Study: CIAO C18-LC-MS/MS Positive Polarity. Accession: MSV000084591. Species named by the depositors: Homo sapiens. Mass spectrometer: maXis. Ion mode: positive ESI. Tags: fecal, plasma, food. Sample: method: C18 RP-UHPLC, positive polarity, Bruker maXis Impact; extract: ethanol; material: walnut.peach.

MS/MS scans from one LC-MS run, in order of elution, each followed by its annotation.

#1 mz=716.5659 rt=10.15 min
123.042: 4%
252.268: 21% = C17H34N+
264.269: 100% = C18H34N+
265.272: 19%
272.259: 5% = C16H34NO2+
282.280: 11% = C18H36NO+
506.492: 9%
518.493: 27% = C34H64NO2+
519.495: 9%
520.508: 7% = C34H66NO2+
536.502: 15%
537.510: 6%
ID: Likely formula C40H77NO9 ([M+H]+, ion C40H78NO9+). Class: Sphingolipids. (p = 0.99)

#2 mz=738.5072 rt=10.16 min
121.101: 5% = C9H13+
597.488: 100%
598.491: 44%
599.492: 10%
ID: Lipid: PE 36:5 (C41H72NO8P, [M+H]+). Only the total of carbons and double bonds is known.

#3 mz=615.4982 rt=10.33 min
95.085: 13% = C7H11+
109.102: 14% = C8H13+
121.101: 16% = C9H13+
123.042: 17%
123.118: 9% = C9H15+
135.117: 12% = C10H15+
147.117: 12% = C11H15+
149.133: 9% = C11H17+
161.133: 11% = C12H17+
209.079: 10%
261.222: 19% = C18H29O+
329.157: 10%
335.258: 26% = C21H35O3+
337.274: 37% = C21H37O3+
541.455: 11%
597.487: 22% = C39H65O4+ loss of H2O
613.513: 9%
615.497: 100% = C39H67O5+ (precursor)
ID: Tentative composition C39H67O5+.

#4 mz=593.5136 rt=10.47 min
95.086: 15% = C7H11+
109.101: 12% = C8H13+
123.041: 10%
123.117: 9% = C9H15+
137.058: 8%
181.083: 9%
209.079: 9%
237.111: 8%
245.227: 9% = C18H29+
263.238: 11% = C18H31O+
295.151: 10%
313.274: 100% = C19H37O3+
314.278: 21%
323.145: 10%
337.275: 70% = C21H37O3+
338.278: 20%
575.502: 19%
576.507: 10%
ID: Likely formula C37H68O5 ([M+H]+, ion C37H69O5+). Class: Glycerolipids. (p = 0.96)

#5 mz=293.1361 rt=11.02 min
97.066: 13% = C6H9O+
109.099: 12%
111.080: 13% = C7H11O+
121.101: 13% = C9H13+
123.044: 30%
123.082: 26% = C8H11O+
137.059: 11%
145.105: 11%
163.111: 11%
179.067: 80% = C8H12NaO3+
180.073: 15%
195.101: 25% = C11H15O3+ loss of C3H7NaO2
207.096: 10%
235.095: 33% = C11H16NaO4+ loss of C3H6O
235.130: 25% = C12H20NaO3+ loss of C2H2O2
237.110: 100%
291.156: 11%
293.140: 26% = C14H22NaO5+ (precursor)
ID: Ion formula C14H22NaO5+; adduct and structure open. This ion alone may not settle the call. (p = 0.92)

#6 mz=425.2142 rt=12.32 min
123.042: 83%
137.057: 32%
177.089: 20% = C9H14NaO2+
179.067: 60%
181.084: 43% = C8H14NaO3+
183.063: 19% = C7H12NaO4+
193.083: 28% = C9H14NaO3+
195.100: 37% = C9H16NaO3+
209.079: 40%
221.114: 23%
223.093: 20%
235.130: 34%
237.110: 100%
253.103: 18%
293.135: 20% = C14H22NaO5+
295.149: 29%
423.233: 28%
425.211: 22% = C20H34NaO8+ (precursor)
ID: Likely formula C20H34O8 ([M+Na]+, ion C20H34NaO8+). (p = 0.90)

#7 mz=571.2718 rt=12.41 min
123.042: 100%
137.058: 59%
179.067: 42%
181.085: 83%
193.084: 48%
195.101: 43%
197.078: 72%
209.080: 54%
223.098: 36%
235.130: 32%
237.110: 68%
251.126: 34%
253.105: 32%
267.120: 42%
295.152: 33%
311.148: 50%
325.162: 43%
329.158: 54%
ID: Unknown.

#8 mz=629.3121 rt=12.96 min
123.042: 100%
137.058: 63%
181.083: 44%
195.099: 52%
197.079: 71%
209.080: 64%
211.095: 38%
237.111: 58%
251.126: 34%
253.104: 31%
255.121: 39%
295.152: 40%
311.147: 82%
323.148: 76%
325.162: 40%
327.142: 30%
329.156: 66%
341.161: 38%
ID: Not annotated.

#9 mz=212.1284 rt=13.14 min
81.057: 9%
91.055: 22% = C7H7+
93.070: 35% = C7H9+
94.066: 11% = C6H8N+
95.050: 10% = C6H7O+
95.074: 11%
96.081: 67% = C6H10N+
110.097: 100% = C7H12N+
111.080: 56% = C7H11O+
111.102: 9%
112.076: 33% = C6H10NO+
135.082: 15%
137.096: 13% = C9H13O+ loss of C2H5NO2
138.092: 7% = C8H12NO+ loss of C3H6O2
152.108: 28% = C9H14NO+ loss of C2H4O2
153.090: 14%
154.089: 12%
212.127: 16% = C11H18NO3+ (precursor)
ID: Ion formula C11H18NO3+; adduct and structure open. (p = 0.99)
